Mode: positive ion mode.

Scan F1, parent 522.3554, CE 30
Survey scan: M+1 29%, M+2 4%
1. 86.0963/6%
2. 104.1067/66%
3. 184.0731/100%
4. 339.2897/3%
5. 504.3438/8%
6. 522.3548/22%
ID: Lipid: LPC 18:1 (C26H52NO7P, [M+H]+). The chain is known only by its carbons and double bonds. Elutes at 3.2 min.
Assigned peaks: 522.3548: precursor | 504.3438: C26H51NO6P+ (H2O lost) | 184.0731: C5H15NO4P+ | 104.1067: C5H14NO+ | 86.0963: C5H12N+

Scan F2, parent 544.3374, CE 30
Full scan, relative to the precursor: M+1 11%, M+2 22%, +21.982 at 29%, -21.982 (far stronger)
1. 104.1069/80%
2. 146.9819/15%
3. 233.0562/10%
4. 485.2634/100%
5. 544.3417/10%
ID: Ion C26H52NNaO7P+, likely [M+Na]+ of C26H52NO7P; structure open. (p = 0.99). Elutes at 3.3 min.
Assigned peaks: 544.3417: precursor | 485.2634: C23H43NaO7P+ (C3H9N lost) | 146.9819: C2H5NaO4P+ | 104.1069: C5H14NO+

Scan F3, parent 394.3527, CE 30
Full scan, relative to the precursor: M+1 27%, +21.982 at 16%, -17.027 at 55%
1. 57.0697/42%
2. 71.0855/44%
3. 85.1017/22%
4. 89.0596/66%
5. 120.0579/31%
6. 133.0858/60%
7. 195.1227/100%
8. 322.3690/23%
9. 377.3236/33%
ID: Ion C21H48NO5+, likely [M+NH4]+ of C21H44O5; structure open. Class: Organooxygen compounds. (p = 0.96). Elutes at 3.2 min.
Structure candidates for C21H44O5 [M+NH4]+, most likely first: 2-[2-[2-(2-tridecoxyethoxy)ethoxy]ethoxy]ethanol, CCCCCCCCCCCCCOCCOCCOCCOCCO (0.30) | 2-[2-[2-[2-(11-methyldodecoxy)ethoxy]ethoxy]ethoxy]ethanol, CC(C)CCCCCCCCCCOCCOCCOCCOCCO (0.05) | not listed (0.65)
Assigned peaks: 195.1227: C8H19O5+ (C13H29N lost) | 85.1017: C6H13+ | 71.0855: C5H11+ | 57.0697: C4H9+

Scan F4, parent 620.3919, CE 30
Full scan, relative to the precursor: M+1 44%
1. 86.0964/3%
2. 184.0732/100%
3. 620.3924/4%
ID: Composition C31H59NO9P+; not identified further. Class: Glycerophospholipids. (p = 0.97). Elutes at 3.3 min.
Assigned peaks: 620.3924: precursor | 184.0732: C5H15NO4P+

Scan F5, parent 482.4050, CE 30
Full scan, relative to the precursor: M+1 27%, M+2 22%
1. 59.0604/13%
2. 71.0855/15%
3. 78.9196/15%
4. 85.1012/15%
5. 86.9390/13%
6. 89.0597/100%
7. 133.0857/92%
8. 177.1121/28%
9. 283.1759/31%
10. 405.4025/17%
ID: Ion C25H56NO7+, likely [M+NH4]+ of C25H52O7; structure open. (p = 0.93). Elutes at 3.4 min.
Structure candidates for C25H52O7 [M+NH4]+, most likely first: CCCCCCCCCCCCCOCCOCCOCCOCCOCCOCCO (0.30) | CC(C)CCCCCCCCCCOCCOCCOCCOCCOCCOCCO (0.09) | not listed (0.61)
Assigned peaks: 85.1012: C6H13+ | 71.0855: C5H11+

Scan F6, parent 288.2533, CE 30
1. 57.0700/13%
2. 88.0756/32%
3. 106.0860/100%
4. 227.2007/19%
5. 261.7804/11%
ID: Lauryl diethanolamide, CCCCCCCCCCCC(=O)N(CCO)CCO or a close isomer (C16H33NO3, [M+H]+). (p = 0.98). Elutes at 3.4 min.
Structure candidates for C16H33NO3 [M+H]+, most likely first: Lauryl diethanolamide, CCCCCCCCCCCC(=O)N(CCO)CCO (0.16) | not listed (0.84)
Assigned peaks: 227.2007: C14H27O2+ (C2H7NO lost) | 106.0860: C4H12NO2+ (C12H22O lost) | 88.0756: C4H10NO+ | 57.0700: C4H9+

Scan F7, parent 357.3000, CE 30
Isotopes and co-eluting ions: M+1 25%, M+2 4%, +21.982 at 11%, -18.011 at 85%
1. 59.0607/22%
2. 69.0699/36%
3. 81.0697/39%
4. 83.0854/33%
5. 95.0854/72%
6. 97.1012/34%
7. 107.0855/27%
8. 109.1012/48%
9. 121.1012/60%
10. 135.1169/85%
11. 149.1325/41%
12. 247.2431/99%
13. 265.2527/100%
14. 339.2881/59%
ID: Ion C21H41O4+, likely [M+H]+ of C21H40O4; structure open. (p = 0.96). Elutes at 3.4 min.
Assigned peaks: 339.2881: C21H39O3+ (H2O lost) | 265.2527: C18H33O+ (C3H8O3 lost) | 149.1325: C11H17+ | 135.1169: C10H15+ | 121.1012: C9H13+ | 109.1012: C8H13+ | 107.0855: C8H11+ | 97.1012: C7H13+ | 95.0854: C7H11+ | 83.0854: C6H11+ | 81.0697: C6H9+ | 69.0699: C5H9+

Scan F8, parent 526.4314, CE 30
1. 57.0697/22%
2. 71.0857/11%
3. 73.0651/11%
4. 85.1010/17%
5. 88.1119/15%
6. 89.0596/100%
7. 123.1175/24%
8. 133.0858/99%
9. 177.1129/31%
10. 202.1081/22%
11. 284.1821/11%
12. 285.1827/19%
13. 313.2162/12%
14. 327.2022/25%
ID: Ion C27H60NO8+, likely [M+NH4]+ of C27H56O8; structure open. (p = 0.93). Elutes at 3.2 min.
Structure candidates for C27H56O8 [M+NH4]+, most likely first: CCCCCCCCCCCCCOCCOCCOCCOCCOCCOCCOCCO (0.19) | CCCCCCCCCCCC(C)OCCOCCOCCOCCOCCOCCOCCO (in silico) (0.10) | not listed (0.71)
Assigned peaks: 123.1175: C9H15+ | 85.1010: C6H13+ | 73.0651: C4H9O+ | 71.0857: C5H11+ | 57.0697: C4H9+

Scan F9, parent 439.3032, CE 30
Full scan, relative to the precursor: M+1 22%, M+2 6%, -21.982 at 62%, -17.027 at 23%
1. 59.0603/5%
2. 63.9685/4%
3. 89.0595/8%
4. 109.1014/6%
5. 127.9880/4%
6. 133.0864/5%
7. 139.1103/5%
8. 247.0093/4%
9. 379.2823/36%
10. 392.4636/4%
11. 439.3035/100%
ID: Ion C23H44NaO6+, likely [M+Na]+ of C23H44O6; structure open. (p = 0.96). Elutes at 3.4 min.
Assigned peaks: 439.3035: precursor | 379.2823: C21H40NaO4+ (C2H4O2 lost) | 109.1014: C8H13+

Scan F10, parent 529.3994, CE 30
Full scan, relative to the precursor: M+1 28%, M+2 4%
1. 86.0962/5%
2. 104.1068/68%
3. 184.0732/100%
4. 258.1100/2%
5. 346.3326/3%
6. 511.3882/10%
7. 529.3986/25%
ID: Formula only (level 4): ion C32H53N2O4+; adduct uncertain. Elutes at 3.2 min.
Assigned peaks: 529.3986: precursor | 511.3882: C32H51N2O3+ (H2O lost) | 184.0732: C9H12O4+• | 104.1068: C5H14NO+ | 86.0962: C5H12N+

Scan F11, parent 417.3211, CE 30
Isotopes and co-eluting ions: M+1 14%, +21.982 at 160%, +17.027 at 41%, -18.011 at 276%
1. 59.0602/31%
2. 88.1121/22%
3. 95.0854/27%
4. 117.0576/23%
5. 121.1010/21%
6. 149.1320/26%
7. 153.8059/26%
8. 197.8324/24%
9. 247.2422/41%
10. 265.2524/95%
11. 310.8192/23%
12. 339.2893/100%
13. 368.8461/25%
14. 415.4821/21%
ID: Ion C23H45O6+, likely [M+H]+ of C23H44O6; structure open. This ion alone may not settle the call. (p = 0.92). Elutes at 3.4 min.
Assigned peaks: 339.2893: C21H39O3+ (C2H6O3 lost) | 265.2524: C18H33O+ (C5H12O5 lost) | 149.1320: C11H17+ | 121.1010: C9H13+ | 95.0854: C7H11+

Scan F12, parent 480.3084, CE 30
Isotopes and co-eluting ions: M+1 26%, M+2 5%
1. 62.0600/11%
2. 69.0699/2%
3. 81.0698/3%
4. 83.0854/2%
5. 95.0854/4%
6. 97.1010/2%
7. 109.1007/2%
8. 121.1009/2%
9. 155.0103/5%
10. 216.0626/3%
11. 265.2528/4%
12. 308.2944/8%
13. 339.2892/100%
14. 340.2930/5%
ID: Fragments are those of a lysophosphatidylethanolamine. Mass fits LPE 18:1, C23H46NO7P, as [M+H]+. Elutes at 3.4 min.
Assigned peaks: 339.2892: C21H39O3+ (C2H8NO4P lost) | 308.2944: C20H38NO+ (C3H9O6P lost) | 265.2528: C18H33O+ | 155.0103: C3H8O5P+ | 62.0600: C2H8NO+

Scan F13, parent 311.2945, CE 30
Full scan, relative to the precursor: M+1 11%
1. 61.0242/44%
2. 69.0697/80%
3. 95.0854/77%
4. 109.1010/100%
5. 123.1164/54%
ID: Composition C20H39O2+; not identified further. (p = 0.98). Elutes at 3.2 min.
Assigned peaks: 123.1164: C9H15+ (C11H24O2 lost) | 109.1010: C8H13+ | 95.0854: C7H11+ | 69.0697: C5H9+

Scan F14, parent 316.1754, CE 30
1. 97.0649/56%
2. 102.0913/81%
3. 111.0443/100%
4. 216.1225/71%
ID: Composition C15H26NO6+; not identified further. (p = 0.93). Elutes at 3.3 min.
Assigned peaks: 216.1225: C10H18NO4+ (C5H8O2 lost) | 111.0443: C6H7O2+ | 102.0913: C5H12NO+ | 97.0649: C6H9O+

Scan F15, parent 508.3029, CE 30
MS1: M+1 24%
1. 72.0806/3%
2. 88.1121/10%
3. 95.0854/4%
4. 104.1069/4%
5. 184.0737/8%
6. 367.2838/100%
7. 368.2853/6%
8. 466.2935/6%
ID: Composition C24H47NO8P+; not identified further. (p = 1.00). Elutes at 3.4 min.
Assigned peaks: 466.2935: C22H45NO7P+ (C2H2O lost) | 367.2838: C22H39O4+ (C2H8NO4P lost) | 184.0737: C5H15NO4P+ | 95.0854: C7H11+ | 88.1121: C5H14N+

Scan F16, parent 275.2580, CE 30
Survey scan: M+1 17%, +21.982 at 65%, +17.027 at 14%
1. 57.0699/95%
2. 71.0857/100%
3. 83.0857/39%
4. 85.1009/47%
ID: Ion C16H35O3+, likely [M+H]+ of C16H34O3; structure open. (p = 0.98). Elutes at 3.2 min.
Assigned peaks: 85.1009: C6H13+ (C10H22O3 lost) | 83.0857: C6H11+ (C10H24O3 lost) | 71.0857: C5H11+ | 57.0699: C4H9+

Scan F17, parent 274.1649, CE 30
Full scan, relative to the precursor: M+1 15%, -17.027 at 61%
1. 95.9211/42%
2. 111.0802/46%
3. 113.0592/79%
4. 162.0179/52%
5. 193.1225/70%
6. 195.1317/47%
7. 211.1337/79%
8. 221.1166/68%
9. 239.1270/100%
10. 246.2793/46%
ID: Ion C13H24NO5+, likely [M+NH4]+ of C13H20O5; structure open. (p = 0.94). Elutes at 3.3 min.
Assigned peaks: 239.1270: C13H19O4+ (H2O + NH3 lost) | 221.1166: C13H17O3+ (2 H2O + NH3 lost) | 193.1225: C12H17O2+ (CH7NO3 lost) | 113.0592: C6H9O2+ (C7H15NO3 lost) | 111.0802: C7H11O+ (C6H13NO4 lost)

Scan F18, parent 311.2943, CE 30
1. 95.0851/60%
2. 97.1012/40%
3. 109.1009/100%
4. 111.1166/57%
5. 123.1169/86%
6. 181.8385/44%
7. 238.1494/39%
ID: Composition C20H39O2+; not identified further. (p = 0.98). Elutes at 3.3 min.
Structure candidates for C20H38O2 [M+H]+, most likely first: ethenyl octadecanoate, C=COC(=O)CCCCCCCCCCCCCCCCC (0.08) | 2-[(9Z,12Z)-octadeca-9,12-dienoxy]ethanol, CCCCCC=CCC=CCCCCCCCCOCCO (0.06) | not listed (0.86)
Assigned peaks: 123.1169: C9H15+ (C11H24O2 lost) | 111.1166: C8H15+ | 109.1009: C8H13+ | 97.1012: C7H13+ | 95.0851: C7H11+

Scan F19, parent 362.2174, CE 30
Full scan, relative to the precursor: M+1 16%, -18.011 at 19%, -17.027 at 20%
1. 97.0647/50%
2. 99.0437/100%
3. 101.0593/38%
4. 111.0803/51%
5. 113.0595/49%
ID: Composition C17H32NO7+; not identified further. (p = 0.97). Elutes at 3.3 min.
Assigned peaks: 113.0595: C6H9O2+ | 111.0803: C7H11O+ | 101.0593: C5H9O2+ | 99.0437: C5H7O2+ | 97.0647: C6H9O+

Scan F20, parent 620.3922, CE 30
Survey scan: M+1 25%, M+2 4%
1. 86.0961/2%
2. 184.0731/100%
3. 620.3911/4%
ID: Composition C31H59NO9P+; not identified further. (p = 0.97). Elutes at 3.2 min.
Assigned peaks: 620.3911: precursor | 184.0731: C5H15NO4P+

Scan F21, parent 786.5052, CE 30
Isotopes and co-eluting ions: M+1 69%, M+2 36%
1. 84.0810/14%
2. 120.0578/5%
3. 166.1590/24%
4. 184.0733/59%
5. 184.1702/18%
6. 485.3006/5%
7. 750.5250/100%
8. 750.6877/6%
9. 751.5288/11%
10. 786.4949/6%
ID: Precursor ion composition C45H73NO8P+; no structure assigned. Elutes at 3.3 min.
Assigned peaks: 485.3006: C26H46O6P+ | 184.1702: C11H22NO+ | 184.0733: C5H15NO4P+ | 166.1590: C11H20N+ | 84.0810: C5H10N+

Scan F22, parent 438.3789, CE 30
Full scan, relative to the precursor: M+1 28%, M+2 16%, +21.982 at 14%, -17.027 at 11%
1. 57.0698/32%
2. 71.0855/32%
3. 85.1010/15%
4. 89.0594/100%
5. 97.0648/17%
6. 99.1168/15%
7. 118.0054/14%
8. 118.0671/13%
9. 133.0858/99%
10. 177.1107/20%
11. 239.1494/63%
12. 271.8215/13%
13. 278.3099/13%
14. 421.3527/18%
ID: Ion C23H52NO6+, likely [M+NH4]+ of C23H48O6; structure open. (p = 0.96). Elutes at 3.2 min.
Structure candidates for C23H48O6 [M+NH4]+, most likely first: 2-[2-[2-[2-(2-tridecoxyethoxy)ethoxy]ethoxy]ethoxy]ethanol, CCCCCCCCCCCCCOCCOCCOCCOCCOCCO (0.30) | not listed (0.70)
Assigned peaks: 421.3527: C23H49O6+ (NH3 lost) | 239.1494: C10H23O6+ (C13H29N lost) | 99.1168: C7H15+ | 97.0648: C6H9O+ | 85.1010: C6H13+ | 71.0855: C5H11+ | 57.0698: C4H9+

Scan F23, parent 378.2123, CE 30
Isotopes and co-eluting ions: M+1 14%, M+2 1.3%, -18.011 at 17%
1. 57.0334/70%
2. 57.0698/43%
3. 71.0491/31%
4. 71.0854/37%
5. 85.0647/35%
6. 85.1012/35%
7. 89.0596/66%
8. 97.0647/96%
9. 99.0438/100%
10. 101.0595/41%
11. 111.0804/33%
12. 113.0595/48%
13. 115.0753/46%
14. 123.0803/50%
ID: Composition C17H32NO8+; not identified further. (p = 0.91). Elutes at 3.4 min.
Assigned peaks: 123.0803: C8H11O+ | 115.0753: C6H11O2+ | 113.0595: C6H9O2+ | 111.0804: C7H11O+ | 101.0595: C5H9O2+ | 99.0438: C5H7O2+ | 97.0647: C6H9O+ | 89.0596: C4H9O2+ | 85.1012: C6H13+ | 85.0647: C5H9O+ | 71.0854: C5H11+ | 71.0491: C4H7O+ | 57.0698: C4H9+ | 57.0334: C3H5O+

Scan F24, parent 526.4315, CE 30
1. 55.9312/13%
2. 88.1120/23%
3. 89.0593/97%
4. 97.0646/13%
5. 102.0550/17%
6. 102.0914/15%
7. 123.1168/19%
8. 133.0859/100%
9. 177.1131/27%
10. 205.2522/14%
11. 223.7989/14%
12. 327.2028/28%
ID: Composition C27H60NO8+; not identified further. Class: Organooxygen compounds. (p = 0.94). Elutes at 3.4 min.
Assigned peaks: 123.1168: C9H15+ | 97.0646: C6H9O+

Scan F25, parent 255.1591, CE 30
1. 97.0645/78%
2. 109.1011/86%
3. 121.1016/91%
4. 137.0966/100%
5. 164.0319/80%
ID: Composition C14H23O4+; not identified further. (p = 0.93). Elutes at 3.4 min.
Assigned peaks: 137.0966: C9H13O+ (C5H10O3 lost) | 121.1016: C9H13+ (C5H10O4 lost) | 109.1011: C8H13+ (C6H10O4 lost) | 97.0645: C6H9O+ (C8H14O3 lost)

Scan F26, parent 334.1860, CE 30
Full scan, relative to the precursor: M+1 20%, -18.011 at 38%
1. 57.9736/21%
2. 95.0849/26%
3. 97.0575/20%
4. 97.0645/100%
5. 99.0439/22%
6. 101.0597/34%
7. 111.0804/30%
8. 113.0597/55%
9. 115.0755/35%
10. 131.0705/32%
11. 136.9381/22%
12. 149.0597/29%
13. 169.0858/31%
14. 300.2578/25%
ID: Composition C15H28NO7+; not identified further. (p = 0.97). Elutes at 3.2 min.
Assigned peaks: 169.0858: C9H13O3+ (C6H15NO4 lost) | 149.0597: C9H9O2+ (C6H19NO5 lost) | 131.0705: C6H11O3+ | 115.0755: C6H11O2+ | 113.0597: C6H9O2+ | 111.0804: C7H11O+ | 101.0597: C5H9O2+ | 99.0439: C5H7O2+ | 97.0645: C6H9O+ | 95.0849: C7H11+

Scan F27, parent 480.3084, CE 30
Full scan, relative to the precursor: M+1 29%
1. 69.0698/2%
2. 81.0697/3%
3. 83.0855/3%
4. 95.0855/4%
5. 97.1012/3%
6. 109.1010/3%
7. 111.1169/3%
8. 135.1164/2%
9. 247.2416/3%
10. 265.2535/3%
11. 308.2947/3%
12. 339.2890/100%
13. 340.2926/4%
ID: LPE 18:1, C23H46NO7P, [M+H]+; lysophosphatidylethanolamine by its class-specific fragments. Elutes at 3.3 min.
Assigned peaks: 339.2890: C21H39O3+ (C2H8NO4P lost)

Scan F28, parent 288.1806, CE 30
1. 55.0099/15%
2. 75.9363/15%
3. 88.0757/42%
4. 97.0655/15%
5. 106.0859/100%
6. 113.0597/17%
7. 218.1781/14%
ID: Composition C14H26NO5+; not identified further. (p = 0.97). Elutes at 3.3 min.
Assigned peaks: 113.0597: C6H9O2+ (C8H17NO3 lost) | 106.0859: C4H12NO2+ (C10H14O3 lost) | 97.0655: C6H9O+ (C8H17NO4 lost) | 88.0757: C4H10NO+

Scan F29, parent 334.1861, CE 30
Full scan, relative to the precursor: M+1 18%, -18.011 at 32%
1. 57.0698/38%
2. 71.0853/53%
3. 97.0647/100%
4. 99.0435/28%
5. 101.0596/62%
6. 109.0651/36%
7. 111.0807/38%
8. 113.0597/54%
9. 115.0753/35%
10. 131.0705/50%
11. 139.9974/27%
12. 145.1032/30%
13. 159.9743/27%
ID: Composition C15H28NO7+; not identified further. (p = 0.97). Elutes at 3.4 min.
Assigned peaks: 131.0705: C6H11O3+ | 115.0753: C6H11O2+ | 113.0597: C6H9O2+ | 111.0807: C7H11O+ | 109.0651: C7H9O+ | 101.0596: C5H9O2+ | 99.0435: C5H7O2+ | 97.0647: C6H9O+ | 71.0853: C5H11+ | 57.0698: C4H9+

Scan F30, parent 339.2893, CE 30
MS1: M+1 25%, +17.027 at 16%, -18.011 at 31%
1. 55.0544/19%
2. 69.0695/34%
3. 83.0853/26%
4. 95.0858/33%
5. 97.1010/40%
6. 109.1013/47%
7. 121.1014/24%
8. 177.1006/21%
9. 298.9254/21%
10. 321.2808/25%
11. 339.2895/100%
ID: Composition C21H39O3+; not identified further. May be an in-source fragment. (p = 1.00). Elutes at 3.3 min.
Assigned peaks: 339.2895: precursor | 121.1014: C9H13+ | 109.1013: C8H13+ | 97.1010: C7H13+ | 95.0858: C7H11+ | 83.0853: C6H11+ | 69.0695: C5H9+ | 55.0544: C4H7+

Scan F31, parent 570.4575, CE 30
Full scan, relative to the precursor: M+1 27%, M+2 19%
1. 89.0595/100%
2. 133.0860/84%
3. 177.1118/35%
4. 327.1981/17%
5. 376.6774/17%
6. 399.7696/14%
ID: Ion C29H64NO9+, likely [M+NH4]+ of C29H60O9; structure open. Class: Organooxygen compounds. (p = 0.93). Elutes at 3.4 min.
Structure candidates for C29H60O9 [M+NH4]+, most likely first: CCCCCCCCCCCC(C)OCCOCCOCCOCCOCCOCCOCCOCCO (0.26) | CCCCCCCCCCCCCOCCOCCOCCOCCOCCOCCOCCOCCO (0.14) | CCCCCCCCCCC(CC)OCCOCCOCCOCCOCCOCCOCCOCCO (in silico) (0.04) | CCCCCCC(CCCCCC)OCCOCCOCCOCCOCCOCCOCCOCCO (in silico) (0.03) | not listed (0.53)
Assigned peaks: 177.1118: C8H17O4+ | 133.0860: C6H13O3+ | 89.0595: C4H9O2+

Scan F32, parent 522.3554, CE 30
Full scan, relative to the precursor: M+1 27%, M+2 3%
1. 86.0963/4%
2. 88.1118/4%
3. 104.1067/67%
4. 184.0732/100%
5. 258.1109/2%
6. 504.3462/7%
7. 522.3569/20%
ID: [M+H]+ of LPC 18:1, C26H52NO7P (rule-based lipid annotation). Elutes at 3.4 min.
Assigned peaks: 522.3569: precursor | 184.0732: C5H15NO4P+ | 104.1067: C5H14NO+ | 88.1118: C5H14N+ | 86.0963: C5H12N+

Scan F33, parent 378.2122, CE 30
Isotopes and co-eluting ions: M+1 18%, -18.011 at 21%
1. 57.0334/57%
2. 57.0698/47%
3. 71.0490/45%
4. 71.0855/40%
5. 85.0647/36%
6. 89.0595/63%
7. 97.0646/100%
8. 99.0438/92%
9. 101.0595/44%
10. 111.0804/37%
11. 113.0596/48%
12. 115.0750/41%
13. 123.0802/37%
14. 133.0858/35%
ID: Composition C17H32NO8+; not identified further. (p = 0.91). Elutes at 3.3 min.
Assigned peaks: 133.0858: C6H13O3+ | 123.0802: C8H11O+ | 115.0750: C6H11O2+ | 113.0596: C6H9O2+ | 111.0804: C7H11O+ | 101.0595: C5H9O2+ | 99.0438: C5H7O2+ | 97.0646: C6H9O+ | 89.0595: C4H9O2+ | 85.0647: C5H9O+ | 71.0855: C5H11+ | 71.0490: C4H7O+ | 57.0698: C4H9+ | 57.0334: C3H5O+

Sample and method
Organism or sample type: Caenorhabditis elegans
Acquired on: Thermo Orbitrap ID-X Tribrid
Method: positive mode lipidomics, C18
Medium: NGM plates with OP50, 51 mM NaCl
Material: whole worms (day 1 adults)
Genotype: osm-8(dr170) mutant
Time: day 1 adult
Sample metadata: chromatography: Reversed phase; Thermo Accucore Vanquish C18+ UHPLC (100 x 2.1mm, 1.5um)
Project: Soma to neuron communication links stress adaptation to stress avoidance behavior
